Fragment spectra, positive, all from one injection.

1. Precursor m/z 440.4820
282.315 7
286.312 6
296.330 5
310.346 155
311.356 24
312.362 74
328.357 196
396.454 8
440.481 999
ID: Ion formula C29H62NO+; adduct and structure open. Confidence 1.00. Retention 574 s.
Annotated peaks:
  310.346 = C21H44N+
  312.362 = C21H46N+
  328.357 = C21H46NO+
  440.481 = precursor

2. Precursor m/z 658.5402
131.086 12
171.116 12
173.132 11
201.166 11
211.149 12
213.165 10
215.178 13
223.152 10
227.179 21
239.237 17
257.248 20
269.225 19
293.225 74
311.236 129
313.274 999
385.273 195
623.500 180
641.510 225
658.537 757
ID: Lipid: DG 16:0_22:6 (C41H68O5, [M+NH4]+). Double-bond positions are not determined. Retention 445 s.
Annotated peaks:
  293.225 = C22H29+
  311.236 = C22H31O+
  313.274 = C19H37O3+
  385.273 = C25H37O3+
  623.500 = C41H67O4+
  641.510 = C41H69O5+
  658.537 = precursor

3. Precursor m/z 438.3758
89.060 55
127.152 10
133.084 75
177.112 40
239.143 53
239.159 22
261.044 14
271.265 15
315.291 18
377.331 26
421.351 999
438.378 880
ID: Likely formula C23H48O6 ([M+NH4]+, ion C23H52NO6+). Class: Organooxygen compounds. Confidence 0.95. Retention 105 s.
Possible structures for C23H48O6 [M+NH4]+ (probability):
  2-[2-[2-[2-(2-tridecoxyethoxy)ethoxy]ethoxy]ethoxy]ethanol, CCCCCCCCCCCCCOCCOCCOCCOCCOCCO 30%
  CCCCCCC(C)CCCCCOCCOCCOCCOCCOCCO (in silico) 3%
  something else 67%
Annotated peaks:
  421.351 = C23H49O6+
  438.378 = precursor

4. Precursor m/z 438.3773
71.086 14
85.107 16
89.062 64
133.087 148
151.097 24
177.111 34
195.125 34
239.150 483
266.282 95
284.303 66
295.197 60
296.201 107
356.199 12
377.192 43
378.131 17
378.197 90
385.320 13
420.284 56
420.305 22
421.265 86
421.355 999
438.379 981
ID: Likely formula C23H48O6 ([M+NH4]+, ion C23H52NO6+). Class: Organooxygen compounds. Confidence 0.98. Retention 133 s.
Possible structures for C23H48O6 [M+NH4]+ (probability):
  2-[2-[2-[2-(2-tridecoxyethoxy)ethoxy]ethoxy]ethoxy]ethanol, CCCCCCCCCCCCCOCCOCCOCCOCCOCCO 30%
  something else 70%
Annotated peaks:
  239.150 = C10H23O6+
  421.355 = C23H49O6+
  438.379 = precursor

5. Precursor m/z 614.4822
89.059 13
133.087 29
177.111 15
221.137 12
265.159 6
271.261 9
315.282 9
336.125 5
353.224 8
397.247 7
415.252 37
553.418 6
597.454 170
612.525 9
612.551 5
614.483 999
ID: Likely formula C31H64O10 ([M+NH4]+, ion C31H68NO10+). Class: Organooxygen compounds. Confidence 0.94. Retention 103 s.
Possible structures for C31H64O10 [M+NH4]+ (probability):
  CCCCCCCCCCCCCOCCOCCOCCOCCOCCOCCOCCOCCOCCO 30%
  CC(C)CCCCCCCCCCOCCOCCOCCOCCOCCOCCOCCOCCOCCO 7%
  CCCCCCCCCCC(C)COCCOCCOCCOCCOCCOCCOCCOCCOCCO 5%
  something else 58%
Annotated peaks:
  89.059 = C4H9O2+
  133.087 = C6H13O3+
  177.111 = C8H17O4+
  221.137 = C10H21O5+
  415.252 = C18H39O10+
  597.454 = C31H65O10+
  614.483 = precursor

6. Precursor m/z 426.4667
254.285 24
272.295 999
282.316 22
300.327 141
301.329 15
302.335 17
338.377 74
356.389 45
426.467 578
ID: Ion formula C28H60NO+; adduct and structure open. Confidence 0.95. Retention 574 s.
Annotated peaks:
  272.295 = C17H38NO+
  300.327 = C19H42NO+
  338.377 = C23H48N+
  356.389 = C23H50NO+
  426.467 = precursor

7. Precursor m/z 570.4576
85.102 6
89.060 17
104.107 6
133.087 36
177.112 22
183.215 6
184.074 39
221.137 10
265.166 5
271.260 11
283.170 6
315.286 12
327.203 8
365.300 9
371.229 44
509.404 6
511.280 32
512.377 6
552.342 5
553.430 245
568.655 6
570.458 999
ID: Likely formula C29H60O9 ([M+NH4]+, ion C29H64NO9+). Class: Organooxygen compounds. Confidence 0.97. Retention 103 s.
Possible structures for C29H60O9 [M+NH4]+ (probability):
  CCCCCCCCCCCCCOCCOCCOCCOCCOCCOCCOCCOCCO 38%
  CC(C)CCCCCCCCCCOCCOCCOCCOCCOCCOCCOCCOCCO 6%
  CCC(C)CCCCCCCCCOCCOCCOCCOCCOCCOCCOCCOCCO (in silico) 3%
  something else 53%
Annotated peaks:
  89.060 = C4H9O2+
  133.087 = C6H13O3+
  177.112 = C8H17O4+
  371.229 = C16H35O9+
  553.430 = C29H61O9+
  570.458 = precursor

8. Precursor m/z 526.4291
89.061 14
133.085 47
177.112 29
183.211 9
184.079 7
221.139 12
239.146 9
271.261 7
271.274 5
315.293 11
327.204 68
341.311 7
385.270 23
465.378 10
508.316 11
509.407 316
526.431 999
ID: Likely formula C27H56O8 ([M+NH4]+, ion C27H60NO8+). Class: Organooxygen compounds. Confidence 0.95. Retention 108 s.
Possible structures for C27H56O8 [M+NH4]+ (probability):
  CCCCCCCCCCCCCOCCOCCOCCOCCOCCOCCOCCO 38%
  CC(C)CCCCCCCCCCOCCOCCOCCOCCOCCOCCOCCO 9%
  something else 53%
Annotated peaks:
  327.204 = C14H31O8+
  509.407 = C27H57O8+
  526.431 = precursor

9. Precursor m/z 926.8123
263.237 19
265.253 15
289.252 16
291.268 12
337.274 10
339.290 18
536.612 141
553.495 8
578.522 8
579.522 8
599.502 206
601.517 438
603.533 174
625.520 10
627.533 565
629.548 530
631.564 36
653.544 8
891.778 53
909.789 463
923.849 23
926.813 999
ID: Ion formula C59H108NO6+; adduct and structure open. Class: Glycerolipids. Confidence 0.99. Retention 627 s.
Annotated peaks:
  536.612 = C37H78N+
  599.502 = C39H67O4+
  601.517 = C39H69O4+
  603.533 = C39H71O4+
  627.533 = C41H71O4+
  629.548 = C41H73O4+
  631.564 = C41H75O4+
  891.778 = C59H103O5+
  909.789 = C59H105O6+
  926.813 = precursor

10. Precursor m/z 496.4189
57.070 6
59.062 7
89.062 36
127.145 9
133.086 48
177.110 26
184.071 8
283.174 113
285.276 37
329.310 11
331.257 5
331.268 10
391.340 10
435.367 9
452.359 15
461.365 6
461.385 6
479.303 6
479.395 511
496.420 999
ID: Likely formula C26H54O7 ([M+NH4]+, ion C26H58NO7+). Class: Organooxygen compounds. Confidence 0.93. Retention 157 s.
Possible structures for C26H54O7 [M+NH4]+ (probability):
  3,6,9,12,15,18-Hexaoxadotriacontan-1-ol, CCCCCCCCCCCCCCOCCOCCOCCOCCOCCOCCO 30%
  CCCCCCCCCCCCC(C)OCCOCCOCCOCCOCCOCCO (in silico) 7%
  something else 63%
Annotated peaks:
  283.174 = C12H27O7+
  479.395 = C26H55O7+
  496.420 = precursor

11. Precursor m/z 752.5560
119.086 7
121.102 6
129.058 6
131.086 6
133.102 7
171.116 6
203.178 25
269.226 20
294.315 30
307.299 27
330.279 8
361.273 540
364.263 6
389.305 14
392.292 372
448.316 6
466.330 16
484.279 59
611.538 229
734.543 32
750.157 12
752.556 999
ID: [M+H]+ of PE O-38:5, C43H78NO7P. Confidence 0.99. Retention 440 s.
Annotated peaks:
  203.178 = C15H23+
  294.315 = C20H40N+
  307.299 = C21H39O+
  361.273 = C23H37O3+
  484.279 = C25H43NO6P+
  611.538 = C41H71O3+
  734.543 = C43H77NO6P+
  752.556 = precursor

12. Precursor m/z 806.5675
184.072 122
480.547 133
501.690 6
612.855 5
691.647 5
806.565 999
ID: phosphatidylcholine; PC 38:6; C46H80NO8P; [M+H]+. Retention 568 s.
Annotated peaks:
  184.072 = C5H15NO4P+
  480.547 = C33H70N+
  806.565 = precursor

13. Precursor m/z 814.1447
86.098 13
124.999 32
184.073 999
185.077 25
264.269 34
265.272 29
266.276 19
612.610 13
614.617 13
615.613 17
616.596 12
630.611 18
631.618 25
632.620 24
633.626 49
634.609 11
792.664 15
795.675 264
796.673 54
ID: No annotation. Retention 473 s.

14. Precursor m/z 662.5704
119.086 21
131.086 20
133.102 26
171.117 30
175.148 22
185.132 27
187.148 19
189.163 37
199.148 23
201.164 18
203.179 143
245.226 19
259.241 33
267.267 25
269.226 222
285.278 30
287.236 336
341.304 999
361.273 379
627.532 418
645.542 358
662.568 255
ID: [M+NH4]+ of DG 18:0_20:4, C41H72O5 (rule-based lipid annotation). Chain lengths come from the fragments; sn-positions and double-bond positions are open. Retention 484 s.
Annotated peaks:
  203.179 = C15H23+
  269.226 = C20H29+
  287.236 = C20H31O+
  341.304 = C21H41O3+
  361.273 = C23H37O3+
  627.532 = C41H71O4+
  645.542 = C41H73O5+
  662.568 = precursor

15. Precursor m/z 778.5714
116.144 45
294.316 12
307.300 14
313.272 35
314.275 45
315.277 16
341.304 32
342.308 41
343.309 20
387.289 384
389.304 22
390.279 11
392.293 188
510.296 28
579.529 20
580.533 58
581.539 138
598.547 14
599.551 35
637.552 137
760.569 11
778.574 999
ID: Likely formula C45H80NO7P ([M+H]+, ion C45H81NO7P+). Class: Glycerophospholipids. Confidence 0.98. Retention 453 s.
Annotated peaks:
  116.144 = C7H18N+
  313.272 = C19H37O3+
  341.304 = C21H41O3+
  387.289 = C25H39O3+
  389.304 = C25H41O3+
  510.296 = C27H45NO6P+
  580.533 = C36H70NO4+
  778.574 = precursor

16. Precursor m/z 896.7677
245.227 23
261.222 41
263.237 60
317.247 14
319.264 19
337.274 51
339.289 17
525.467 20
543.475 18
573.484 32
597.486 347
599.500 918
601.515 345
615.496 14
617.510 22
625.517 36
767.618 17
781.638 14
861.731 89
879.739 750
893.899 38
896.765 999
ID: Level 3: TG 54:6 | C57H98O6 | [M+NH4]+. Only the total of carbons and double bonds is known. Retention 601 s.
Annotated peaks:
  261.222 = C18H29O+
  263.237 = C18H31O+
  337.274 = C21H37O3+
  597.486 = C39H65O4+
  599.500 = C39H67O4+
  601.515 = C39H69O4+
  861.731 = C57H97O5+
  879.739 = C57H99O6+
  896.765 = precursor

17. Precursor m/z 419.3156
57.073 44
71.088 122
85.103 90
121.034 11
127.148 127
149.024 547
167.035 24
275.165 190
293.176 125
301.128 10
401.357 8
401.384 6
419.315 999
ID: Ion formula C26H43O4+; adduct and structure open. Class: Benzene and substituted derivatives. Confidence 0.99. Retention 286 s.
Annotated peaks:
  127.148 = C9H19+
  149.024 = C8H5O3+
  167.035 = C8H7O4+
  275.165 = C17H23O3+
  293.176 = C17H25O4+
  419.315 = precursor

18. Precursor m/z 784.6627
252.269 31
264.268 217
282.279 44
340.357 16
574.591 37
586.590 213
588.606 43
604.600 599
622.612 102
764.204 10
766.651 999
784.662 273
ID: Likely formula C46H89NO8 ([M+H]+, ion C46H90NO8+). Class: Sphingolipids. Confidence 1.00. Retention 470 s.
Annotated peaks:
  264.268 = C18H34N+
  282.279 = C18H36NO+
  586.590 = C40H76NO+
  588.606 = C40H78NO+
  604.600 = C40H78NO2+
  622.612 = C40H80NO3+
  766.651 = C46H88NO7+
  784.662 = precursor

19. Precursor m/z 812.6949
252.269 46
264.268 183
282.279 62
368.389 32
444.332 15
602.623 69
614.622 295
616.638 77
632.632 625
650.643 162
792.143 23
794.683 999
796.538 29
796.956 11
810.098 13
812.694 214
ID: Likely formula C48H93NO8 ([M+H]+, ion C48H94NO8+). Class: Sphingolipids. Confidence 1.00. Retention 501 s.
Annotated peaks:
  252.269 = C17H34N+
  264.268 = C18H34N+
  282.279 = C18H36NO+
  602.623 = C41H80NO+
  614.622 = C42H80NO+
  616.638 = C42H82NO+
  632.632 = C42H82NO2+
  650.643 = C42H84NO3+
  794.683 = C48H92NO7+
  812.694 = precursor

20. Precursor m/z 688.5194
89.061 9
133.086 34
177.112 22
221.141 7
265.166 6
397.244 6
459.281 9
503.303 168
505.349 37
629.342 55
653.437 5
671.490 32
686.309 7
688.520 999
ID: Likely formula C34H70O12 ([M+NH4]+, ion C34H74NO12+). Class: Organooxygen compounds. Confidence 0.96. Retention 85 s.
Possible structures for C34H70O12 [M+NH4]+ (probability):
  CCCCCCCCCCCCOCCOCCOCCOCCOCCOCCOCCOCCOCCOCCOCCO 15%
  CCCCCCCCCCC(C)OCCOCCOCCOCCOCCOCCOCCOCCOCCOCCOCCO (in silico) 5%
  something else 80%
Annotated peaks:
  89.061 = C4H9O2+
  133.086 = C6H13O3+
  177.112 = C8H17O4+
  459.281 = C20H43O11+
  503.303 = C22H47O12+
  671.490 = C34H71O12+
  688.520 = precursor

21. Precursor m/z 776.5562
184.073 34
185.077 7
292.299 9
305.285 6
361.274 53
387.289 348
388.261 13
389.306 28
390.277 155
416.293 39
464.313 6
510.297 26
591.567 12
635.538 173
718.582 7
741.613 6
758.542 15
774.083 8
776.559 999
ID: Ion formula C45H79NO7P+; adduct and structure open. Class: Glycerophospholipids. Confidence 0.99. Retention 412 s.
Annotated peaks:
  184.073 = C5H15NO4P+
  361.274 = C23H37O3+
  387.289 = C25H39O3+
  389.306 = C25H41O3+
  510.297 = C27H45NO6P+
  776.559 = precursor

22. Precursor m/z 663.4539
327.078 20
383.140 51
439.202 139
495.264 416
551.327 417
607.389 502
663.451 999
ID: [M+H]+, C42H63O4P, CC(C)(C)c1ccc(OP(=O)(Oc2ccc(C(C)(C)C)cc2C(C)(C)C)Oc2ccc(C(C)(C)C)cc2C(C)(C)C)c(C(C)(C)C)c1, Tris(2,4-di-tert-butylphenyl)phosphate [level 2]. Class: Organic acids and derivatives / Organic phosphoric acids and derivatives. Retention 463 s.
Annotated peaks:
  383.140 = C22H24O4P+
  439.202 = C26H32O4P+
  495.264 = C30H40O4P+
  551.327 = C34H48O4P+
  607.389 = C38H56O4P+
  663.451 = precursor

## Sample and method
Organism: Mus musculus
Sample metadata: time: 16 weeks of age; material: dorsal root ganglia; treatment: high-fat diet plus streptozotocin; strain: C57BL/6
Project: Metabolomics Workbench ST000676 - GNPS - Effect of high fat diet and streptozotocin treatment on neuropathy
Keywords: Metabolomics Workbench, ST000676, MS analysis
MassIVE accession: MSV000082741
